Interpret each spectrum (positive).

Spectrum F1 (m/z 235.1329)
151.075 (100, C9H11O2+ (C5H8O lost)), 235.132 (90, C14H19O3+ (precursor)), 123.080 (51, C8H11O+ (C6H8O2 lost)), 97.065 (51, C6H9O+ (C8H10O2 lost)), 217.122 (49, C14H17O2+ (H2O lost)), 125.060 (42, C7H9O2+ (C7H10O lost)), 189.127 (41, C13H17O+ (CH2O2 lost)), 171.117 (36, C13H15+ (CH2O2 + H2O lost)), 175.112 (34, C12H15O+ (C2H4O2 lost)), 179.070 (27, C10H11O3+ (C4H8 lost)), 111.081 (26, C7H11O+ (C7H8O2 lost)), 139.076 (25, C8H11O2+ (C6H8O lost)), 95.086 (21, C7H11+ (C7H8O3 lost)), 161.096 (20, C11H13O+ (C3H6O2 lost)), 110.073 (18), 157.101 (18, C12H13+ (C2H6O3 lost)), 133.102 (18, C10H13+ (C4H6O3 lost)), 119.086 (17, C9H11+ (C5H8O3 lost))
Ion C14H19O3+, likely [M+H]+ of C14H18O3; structure open. Observed at 6.2 min.

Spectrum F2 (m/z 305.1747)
305.176 (100, C18H25O4+ (precursor)), 287.163 (44, C18H23O3+ (H2O lost)), 157.101 (22, C12H13+ (C6H12O4 lost)), 145.101 (22, C11H13+ (C7H12O4 lost)), 264.159 (20), 269.154 (20, C18H21O2+ (2 H2O lost)), 221.117 (19, C13H17O3+ (C5H8O lost)), 227.144 (18, C16H19O+ (C2H6O3 lost)), 159.117 (18, C12H15+ (C6H10O4 lost)), 187.112 (17, C13H15O+ (C5H10O3 lost)), 161.096 (17, C11H13O+ (C7H12O3 lost)), 245.154 (16, C16H21O2+ (C2H4O2 lost)), 259.170 (15, C17H23O2+ (CH2O2 lost)), 201.128 (15, C14H17O+ (C4H8O3 lost)), 143.086 (14, C11H11+ (C7H14O4 lost)), 107.086 (14, C8H11+ (C10H14O4 lost)), 119.085 (12, C9H11+ (C9H14O4 lost)), 133.101 (12, C10H13+ (C8H12O4 lost))
The ion is C18H25O4+. Observed at 6.2 min.

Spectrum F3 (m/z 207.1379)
207.138 (100, C13H19O2+ (precursor)), 123.080 (35, C8H11O+ (C5H8O lost)), 177.127 (29, C12H17O+ (CH2O lost)), 189.127 (24, C13H17O+ (H2O lost)), 161.133 (19, C12H17+ (CH2O2 lost)), 119.086 (16, C9H11+ (C4H8O2 lost)), 105.070 (16, C8H9+ (C5H10O2 lost)), 147.117 (13, C11H15+ (C2H4O2 lost)), 161.096 (12, C11H13O+ (C2H6O lost)), 159.117 (11, C12H15+ (CH4O2 lost)), 165.127 (10, C11H17O+ (C2H2O lost)), 171.117 (10, C13H15+ (2 H2O lost)), 149.096 (9, C10H13O+ (C3H6O lost)), 107.086 (8, C8H11+ (C5H8O2 lost)), 109.101 (8, C8H13+ (C5H6O2 lost)), 121.065 (8, C8H9O+ (C5H10O lost)), 95.086 (7, C7H11+ (C6H8O2 lost)), 133.101 (7, C10H13+ (C3H6O2 lost))
The ion is C13H19O2+. Possibly formed in the source. Observed at 6.3 min.

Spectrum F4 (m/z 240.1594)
223.133 (100, C13H19O3+ (NH3 lost)), 240.159 (43, C13H22NO3+ (precursor)), 205.122 (42, C13H17O2+ (H2O + NH3 lost)), 111.080 (28, C7H11O+ (C6H11NO2 lost)), 177.127 (25, C12H17O+ (CH5NO2 lost)), 149.060 (24), 121.065 (19, C8H9O+ (C5H13NO2 lost)), 139.075 (18, C8H11O2+ (C5H11NO lost)), 93.070 (18, C7H9+ (C6H13NO3 lost)), 83.049 (17, C5H7O+ (C8H15NO2 lost)), 123.080 (15, C8H11O+ (C5H11NO2 lost)), 95.086 (11, C7H11+ (C6H11NO3 lost)), 167.071 (10, C9H11O3+ (C4H11N lost)), 113.060 (8, C6H9O2+ (C7H13NO lost)), 181.122 (8, C11H17O2+ (C2H5NO lost)), 163.112 (7, C11H15O+ (C2H7NO2 lost)), 159.117 (7, C12H15+ (CH7NO3 lost)), 97.065 (6, C6H9O+ (C7H13NO2 lost))
The ion is C13H22NO3+. Observed at 6.4 min.

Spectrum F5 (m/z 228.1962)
95.086 (100, C7H11+ (C6H15NO2 lost)), 175.148 (89, C13H19+ (2 H2O + NH3 lost)), 109.101 (62, C8H13+ (C5H13NO2 lost)), 119.086 (37, C9H11+ (C4H15NO2 lost)), 81.070 (36, C6H9+ (C7H17NO2 lost)), 133.101 (35, C10H13+ (C3H13NO2 lost)), 83.086 (32, C6H11+ (C7H15NO2 lost)), 97.101 (28, C7H13+ (C6H13NO2 lost)), 193.158 (25, C13H21O+ (H2O + NH3 lost)), 147.117 (21, C11H15+ (C2H11NO2 lost)), 93.070 (20, C7H9+ (C6H17NO2 lost)), 151.148 (16, C11H19+ (C2H7NO2 lost)), 91.054 (16, C7H7+ (C6H19NO2 lost)), 105.070 (15, C8H9+ (C5H17NO2 lost)), 97.065 (12, C6H9O+ (C7H17NO lost)), 135.117 (11, C10H15+ (C3H11NO2 lost)), 107.086 (11, C8H11+ (C5H15NO2 lost)), 149.132 (9, C11H17+ (C2H9NO2 lost))
The ion is C13H26NO2+. Class: Fatty Acyls. Observed at 8.2 min.

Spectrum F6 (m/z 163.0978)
122.071 (100, C6H8N3+ (C2H3N lost)), 163.098 (73, C8H11N4+ (precursor)), 81.045 (18, C4H5N2+ (C4H6N2 lost)), 136.087 (15, C7H10N3+ (HCN lost)), 95.060 (12, C5H7N2+ (C3H4N2 lost)), 146.071 (8, C8H8N3+ (NH3 lost)), 82.053 (8), 140.082 (7), 123.079 (7)
The ion is C8H11N4+. Observed at 11.1 min.

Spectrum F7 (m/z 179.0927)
137.082 (100, C6H9N4+ (C2H2O lost)), 95.060 (31, C5H7N2+ (C3H4N2O lost)), 179.093 (16, C8H11N4O+ (precursor)), 138.066 (14, C6H8N3O+ (C2H3N lost)), 120.056 (9, C6H6N3+ (C2H5NO lost)), 110.071 (9, C5H8N3+ (C3H3NO lost)), 96.056 (8, C4H6N3+ (C4H5NO lost)), 97.040 (7, C4H5N2O+ (C4H6N2 lost)), 138.103 (6), 111.055 (6, C5H7N2O+ (C3H4N2 lost)), 161.082 (5, C8H9N4+ (H2O lost))
The ion is C8H11N4O+. Observed at 11.1 min.

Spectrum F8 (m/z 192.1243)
149.082 (100, C7H9N4+ (C2H5N lost)), 151.098 (82, C7H11N4+ (C2H3N lost)), 192.124 (67, C9H14N5+ (precursor)), 111.079 (50), 110.071 (46, C5H8N3+ (C4H6N2 lost)), 125.082 (28, C5H9N4+ (C4H5N lost)), 126.066 (25), 108.056 (21, C5H6N3+ (C4H8N2 lost)), 175.098 (18, C9H11N4+ (NH3 lost)), 133.076 (18, C8H9N2+ (CH5N3 lost)), 152.106 (17, C7H12N4+•), 124.087 (16, C6H10N3+ (C3H4N2 lost)), 109.076 (16, C6H9N2+ (C3H5N3 lost)), 122.071 (14, C6H8N3+ (C3H6N2 lost)), 123.079 (13, C6H9N3+•), 112.087 (13, C5H10N3+ (C4H4N2 lost)), 134.071 (12, C7H8N3+ (C2H6N2 lost)), 150.067 (12)
The ion is C9H14N5+. Observed at 11.2 min.

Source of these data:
Source given for the study: environmental samples
Acquired on: Q Exactive
Study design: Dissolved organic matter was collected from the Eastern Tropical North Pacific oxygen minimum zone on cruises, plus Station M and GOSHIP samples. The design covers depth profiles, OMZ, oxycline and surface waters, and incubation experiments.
Sample metadata: extract: solid phase extraction (PPL), methanol; method: C18 reverse phase, Q Exactive, positive ESI; setting: oxycline; material: dissolved organic matter from seawater (PPL extract)
Dataset: Lab ETNP 2017 and 2018
Keywords: DOM, marine metabolomes
